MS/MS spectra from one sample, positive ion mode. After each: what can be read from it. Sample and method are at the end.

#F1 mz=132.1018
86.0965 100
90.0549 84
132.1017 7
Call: The ion is C6H14NO2+. Class: Carboxylic acids and derivatives. Retention 20 s.
Peaks: 86.0965 C5H12N+ (CH2O2 lost) | 90.0549 C3H8NO2+ (C3H6 lost) | 132.1017 precursor

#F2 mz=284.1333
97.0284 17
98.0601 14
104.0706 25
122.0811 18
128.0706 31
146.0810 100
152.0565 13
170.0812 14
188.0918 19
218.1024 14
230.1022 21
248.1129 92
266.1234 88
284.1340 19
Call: C10H21NO8, [M+H]+: O=CC(NCC(O)C(O)CO)C(O)C(O)C(O)CO or an isomer (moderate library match). Retention 21 s.
Peaks: 97.0284 C5H5O2+ | 98.0601 C5H8NO+ | 104.0706 C4H10NO2+ | 122.0811 C4H12NO3+ | 128.0706 C6H10NO2+ | 146.0810 C6H12NO3+ | 170.0812 C8H12NO3+ | 188.0918 C8H14NO4+ (C2H8O4 lost) | 218.1024 C9H16NO5+ (CH6O3 lost) | 230.1022 C10H16NO5+ (3 H2O lost) | 248.1129 C10H18NO6+ (2 H2O lost) | 266.1234 C10H20NO7+ (H2O lost) | 284.1340 precursor

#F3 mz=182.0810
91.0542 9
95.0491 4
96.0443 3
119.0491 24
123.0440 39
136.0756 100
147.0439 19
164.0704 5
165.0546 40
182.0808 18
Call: [M+H]+ of Tyrosine (C9H11NO3); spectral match. NC(Cc1ccc(O)cc1)C(=O)O. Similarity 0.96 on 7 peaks. Retention 24 s.
Peaks: 91.0542 C7H7+ (C2H5NO3 lost) | 95.0491 C6H7O+ (C3H5NO2 lost) | 119.0491 C8H7O+ (CH5NO2 lost) | 123.0440 C7H7O2+ (C2H5NO lost) | 136.0756 C8H10NO+ (CH2O2 lost) | 147.0439 C9H7O2+ (H2O + NH3 lost) | 165.0546 C9H9O3+ (NH3 lost) | 182.0808 precursor

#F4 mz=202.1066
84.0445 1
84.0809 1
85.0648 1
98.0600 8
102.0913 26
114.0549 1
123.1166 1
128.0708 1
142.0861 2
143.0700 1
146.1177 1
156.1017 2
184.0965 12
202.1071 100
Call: The ion is C9H16NO4+. Retention 25 s.
Peaks: 84.0445 C4H6NO+ | 84.0809 C5H10N+ | 85.0648 C5H9O+ | 98.0600 C5H8NO+ | 102.0913 C5H12NO+ | 114.0549 C5H8NO2+ (C4H8O2 lost) | 128.0708 C6H10NO2+ (C3H6O2 lost) | 142.0861 C7H12NO2+ (C2H4O2 lost) | 143.0700 C7H11O3+ (C2H5NO lost) | 146.1177 C7H16NO2+ (C2O2 lost) | 156.1017 C8H14NO2+ (CH2O2 lost) | 184.0965 C9H14NO3+ (H2O lost) | 202.1071 precursor

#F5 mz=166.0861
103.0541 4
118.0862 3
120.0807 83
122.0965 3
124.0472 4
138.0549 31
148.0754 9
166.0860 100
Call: The ion is C9H12NO2+. Retention 27 s.
Peaks: 103.0541 C8H7+ (CH5NO2 lost) | 120.0807 C8H10N+ (CH2O2 lost) | 138.0549 C7H8NO2+ (C2H4 lost) | 148.0754 C9H10NO+ (H2O lost) | 166.0860 precursor

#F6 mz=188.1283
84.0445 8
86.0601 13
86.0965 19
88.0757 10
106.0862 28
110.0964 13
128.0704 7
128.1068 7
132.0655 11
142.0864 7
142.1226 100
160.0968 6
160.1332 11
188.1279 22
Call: The ion is C9H18NO3+. Class: Carboxylic acids and derivatives. Retention 27 s.
Peaks: 84.0445 C4H6NO+ | 86.0601 C4H8NO+ | 86.0965 C5H12N+ | 88.0757 C4H10NO+ | 106.0862 C4H12NO2+ (C5H6O lost) | 110.0964 C7H12N+ (C2H6O3 lost) | 128.0704 C6H10NO2+ (C3H8O lost) | 128.1068 C7H14NO+ (C2H4O2 lost) | 132.0655 C5H10NO3+ (C4H8 lost) | 142.0864 C7H12NO2+ (C2H6O lost) | 142.1226 C8H16NO+ (CH2O2 lost) | 160.0968 C7H14NO3+ (C2H4 lost) | 160.1332 C8H18NO2+ (CO lost) | 188.1279 precursor
Possible structures for C9H19NO4 [M+H-H2O]+ (probability): 15% CC(C)CC(NC(C)C(O)O)C(=O)O | 3% CCC(C)C(NC(C)C(O)O)C(=O)O | 82% other

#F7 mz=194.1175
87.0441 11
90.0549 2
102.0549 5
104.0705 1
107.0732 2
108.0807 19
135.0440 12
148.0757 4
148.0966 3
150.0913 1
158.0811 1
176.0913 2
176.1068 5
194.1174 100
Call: The ion is C11H16NO2+. Retention 28 s.
Peaks: 87.0441 C4H7O2+ | 90.0549 C3H8NO2+ | 102.0549 C4H8NO2+ (C7H8 lost) | 104.0705 C4H10NO2+ (C7H6 lost) | 108.0807 C7H10N+ (C4H6O2 lost) | 135.0440 C8H7O2+ (C3H9N lost) | 148.0757 C9H10NO+ (C2H6O lost) | 150.0913 C9H12NO+ (C2H4O lost) | 176.1068 C11H14NO+ (H2O lost) | 194.1174 precursor

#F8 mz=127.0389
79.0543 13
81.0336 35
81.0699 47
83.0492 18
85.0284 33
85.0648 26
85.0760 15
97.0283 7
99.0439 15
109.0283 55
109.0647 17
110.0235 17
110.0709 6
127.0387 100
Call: The ion is C6H7O3+. Retention 28 s.
Peaks: 81.0336 C5H5O+ (CH2O2 lost) | 83.0492 C5H7O+ (CO2 lost) | 85.0284 C4H5O2+ (C2H2O lost) | 97.0283 C5H5O2+ (CH2O lost) | 99.0439 C5H7O2+ (CO lost) | 109.0283 C6H5O2+ (H2O lost) | 127.0387 precursor

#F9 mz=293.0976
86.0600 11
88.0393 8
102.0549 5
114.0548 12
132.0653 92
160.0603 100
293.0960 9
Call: Neutral formula C10H16N2O8 ([M+H]+); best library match EDTA, SMILES O=C(O)CN(CCN(CC(=O)O)CC(=O)O)CC(=O)O. Retention 30 s.
Peaks: 86.0600 C4H8NO+ | 88.0393 C3H6NO2+ | 102.0549 C4H8NO2+ | 114.0548 C5H8NO2+ | 132.0653 C5H10NO3+ | 160.0603 C6H10NO4+ | 293.0960 precursor

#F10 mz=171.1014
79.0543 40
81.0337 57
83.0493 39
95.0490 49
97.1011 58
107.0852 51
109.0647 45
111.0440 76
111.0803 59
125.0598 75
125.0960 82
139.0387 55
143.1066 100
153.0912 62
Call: The ion is C9H15O3+. Retention 30 s.
Peaks: 79.0543 C6H7+ (C3H8O3 lost) | 81.0337 C5H5O+ (C4H10O2 lost) | 83.0493 C5H7O+ (C4H8O2 lost) | 95.0490 C6H7O+ (C3H8O2 lost) | 97.1011 C7H13+ (C2H2O3 lost) | 107.0852 C8H11+ (CH2O2 + H2O lost) | 109.0647 C7H9O+ (C2H6O2 lost) | 111.0440 C6H7O2+ (C3H8O lost) | 111.0803 C7H11O+ (C2H4O2 lost) | 125.0598 C7H9O2+ (C2H6O lost) | 143.1066 C8H15O2+ (CO lost) | 153.0912 C9H13O2+ (H2O lost)

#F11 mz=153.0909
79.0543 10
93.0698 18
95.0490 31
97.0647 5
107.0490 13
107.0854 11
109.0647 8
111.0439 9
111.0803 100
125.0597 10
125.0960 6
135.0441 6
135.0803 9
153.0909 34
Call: The ion is C9H13O2+. Retention 31 s.
Peaks: 79.0543 C6H7+ (C3H6O2 lost) | 93.0698 C7H9+ (C2H4O2 lost) | 95.0490 C6H7O+ (C3H6O lost) | 97.0647 C6H9O+ (C3H4O lost) | 107.0490 C7H7O+ (C2H6O lost) | 107.0854 C8H11+ (CH2O2 lost) | 109.0647 C7H9O+ (C2H4O lost) | 111.0439 C6H7O2+ (C3H6 lost) | 111.0803 C7H11O+ (C2H2O lost) | 125.0597 C7H9O2+ (C2H4 lost) | 135.0803 C9H11O+ (H2O lost) | 153.0909 precursor

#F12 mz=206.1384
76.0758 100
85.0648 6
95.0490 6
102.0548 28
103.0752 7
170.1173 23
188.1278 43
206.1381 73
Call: Putatively Dexpanthenol (C9H19NO4, [M+H]+): OC(C(=O)NCCCO)C(C)(C)CO. (Fatty Acyls). Retention 33 s.
Peaks: 76.0758 C3H10NO+ | 85.0648 C5H9O+ | 95.0490 C6H7O+ | 102.0548 C4H8NO2+ | 103.0752 C5H11O2+ | 170.1173 C9H16NO2+ (2 H2O lost) | 188.1278 C9H18NO3+ (H2O lost) | 206.1381 precursor

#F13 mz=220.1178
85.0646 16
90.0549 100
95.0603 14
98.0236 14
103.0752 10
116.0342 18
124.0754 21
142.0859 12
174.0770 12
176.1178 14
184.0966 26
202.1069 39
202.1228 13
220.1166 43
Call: Level 3: C9H17NO5 | [M+H]+ | pantothenic acid or isomer | CC(C)(CO)C(O)C(=O)NCCC(=O)O. Retention 34 s.
Peaks: 85.0646 C5H9O+ | 90.0549 C3H8NO2+ | 98.0236 C4H4NO2+ | 103.0752 C5H11O2+ | 116.0342 C4H6NO3+ | 124.0754 C7H10NO+ (C2H8O4 lost) | 142.0859 C7H12NO2+ (C2H6O3 lost) | 184.0966 C9H14NO3+ (2 H2O lost) | 202.1069 C9H16NO4+ (H2O lost) | 220.1166 precursor

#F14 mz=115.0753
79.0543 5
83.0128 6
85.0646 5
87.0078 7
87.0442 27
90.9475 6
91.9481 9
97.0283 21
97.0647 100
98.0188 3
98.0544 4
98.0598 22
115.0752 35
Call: Likely formula C6H10O2 ([M+H]+, ion C6H11O2+). Retention 35 s.
Peaks: 79.0543 C6H7+ (2 H2O lost) | 85.0646 C5H9O+ (CH2O lost) | 87.0442 C4H7O2+ (C2H4 lost) | 97.0647 C6H9O+ (H2O lost) | 115.0752 precursor
Possible structures for C6H10O2 [M+H]+ (probability): 7% 3-hexenoic acid, CCC=CCC(=O)O | 6% Adipaldehyde, O=CCCCCC=O | 5% 4-methyl-2-oxopentanal, CC(C)CC(=O)C=O | 5% 2,3-hexanedione, CCCC(=O)C(C)=O | 4% Hexane-2,5-dione, CC(=O)CCC(C)=O | 73% other

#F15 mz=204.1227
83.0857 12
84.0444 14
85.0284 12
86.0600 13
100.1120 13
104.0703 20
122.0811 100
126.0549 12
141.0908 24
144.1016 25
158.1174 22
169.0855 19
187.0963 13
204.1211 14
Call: The ion is C9H18NO4+. Retention 38 s.
Peaks: 83.0857 C6H11+ | 84.0444 C4H6NO+ | 85.0284 C4H5O2+ | 86.0600 C4H8NO+ | 100.1120 C6H14N+ | 104.0703 C4H10NO2+ | 122.0811 C4H12NO3+ (C5H6O lost) | 126.0549 C6H8NO2+ (C3H10O2 lost) | 141.0908 C8H13O2+ (CH5NO2 lost) | 144.1016 C7H14NO2+ (C2H4O2 lost) | 158.1174 C8H16NO2+ (CH2O2 lost) | 169.0855 C9H13O3+ (H2O + NH3 lost) | 187.0963 C9H15O4+ (NH3 lost) | 204.1211 precursor

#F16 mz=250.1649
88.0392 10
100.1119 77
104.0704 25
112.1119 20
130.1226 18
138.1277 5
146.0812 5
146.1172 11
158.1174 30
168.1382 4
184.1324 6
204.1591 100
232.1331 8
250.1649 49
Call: Likely formula C11H23NO5 ([M+H]+, ion C11H24NO5+). Class: Carboxylic acids and derivatives. Retention 38 s.
Peaks: 88.0392 C3H6NO2+ | 100.1119 C6H14N+ | 104.0704 C4H10NO2+ | 112.1119 C7H14N+ | 130.1226 C7H16NO+ | 138.1277 C9H16N+ | 146.0812 C6H12NO3+ | 146.1172 C7H16NO2+ | 158.1174 C8H16NO2+ (C3H8O3 lost) | 184.1324 C10H18NO2+ (CH6O3 lost) | 204.1591 C10H22NO3+ (CH2O2 lost) | 250.1649 precursor
Possible structures for C11H23NO5 [M+H]+ (probability): 9% CCCCCC(NCC(O)C(O)CO)C(=O)O (in silico) | 3% CCCCCC(NC(CO)(CO)CO)C(=O)O (in silico) | 88% other

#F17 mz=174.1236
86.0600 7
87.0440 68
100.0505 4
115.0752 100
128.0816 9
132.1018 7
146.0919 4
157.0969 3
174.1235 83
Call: Likely formula C7H15N3O2 ([M+H]+, ion C7H16N3O2+). Class: Carboxylic acids and derivatives. Retention 39 s.
Peaks: 86.0600 C4H8NO+ (C3H8N2O lost) | 87.0440 C4H7O2+ (C3H9N3 lost) | 115.0752 C6H11O2+ (CH5N3 lost) | 128.0816 C5H10N3O+ (C2H6O lost) | 132.1018 C6H14NO2+ (CH2N2 lost) | 174.1235 precursor
Possible structures for C7H15N3O2 [M+H]+ (probability): 17% ethyl 4-(diaminomethylideneamino)butanoate, CCOC(=O)CCCNC(=N)N (in silico) | 83% other

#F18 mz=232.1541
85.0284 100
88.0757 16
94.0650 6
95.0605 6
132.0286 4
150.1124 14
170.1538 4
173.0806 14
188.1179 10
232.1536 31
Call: Lipid: CAR 4:0 (C11H21NO4, [M+H]+). The spectrum gives chain length, not branching or attachment site. Retention 39 s.
Peaks: 85.0284 C4H5O2+ | 88.0757 C4H10NO+ | 94.0650 C6H8N+ | 150.1124 C6H16NO3+ (C5H6O lost) | 173.0806 C8H13O4+ (C3H9N lost) | 232.1536 precursor

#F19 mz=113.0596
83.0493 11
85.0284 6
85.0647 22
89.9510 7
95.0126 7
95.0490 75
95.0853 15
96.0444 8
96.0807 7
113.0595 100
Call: Likely formula C6H8O2 ([M+H]+, ion C6H9O2+). Retention 42 s.
Peaks: 83.0493 C5H7O+ (CH2O lost) | 85.0284 C4H5O2+ (C2H4 lost) | 85.0647 C5H9O+ (CO lost) | 95.0490 C6H7O+ (H2O lost) | 113.0595 precursor
Possible structures for C6H8O2 [M+H]+ (probability): 13% 3-Methyl-1,2-cyclopentanedione, CC1CCC(=O)C1=O | 6% 4-methyl-2-oxopent-3-enal, CC(C)=CC(=O)C=O | 3% 2-methylpent-2-enedial, CC(C=O)=CCC=O | 78% other

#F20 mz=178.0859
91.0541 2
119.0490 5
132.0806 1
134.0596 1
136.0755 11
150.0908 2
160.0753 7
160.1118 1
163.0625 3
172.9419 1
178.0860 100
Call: The ion is C10H12NO2+. Retention 42 s.
Peaks: 91.0541 C7H7+ (C3H5NO2 lost) | 119.0490 C8H7O+ (C2H5NO lost) | 132.0806 C9H10N+ (CH2O2 lost) | 134.0596 C8H8NO+ (C2H4O lost) | 136.0755 C8H10NO+ (C2H2O lost) | 150.0908 C9H12NO+ (CO lost) | 160.0753 C10H10NO+ (H2O lost) | 163.0625 C9H9NO2+• | 178.0860 precursor

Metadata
Species named by the depositors: Homo sapiens
Instrument: Q Exactive
This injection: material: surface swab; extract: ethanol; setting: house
Project: Homechem LCMS data
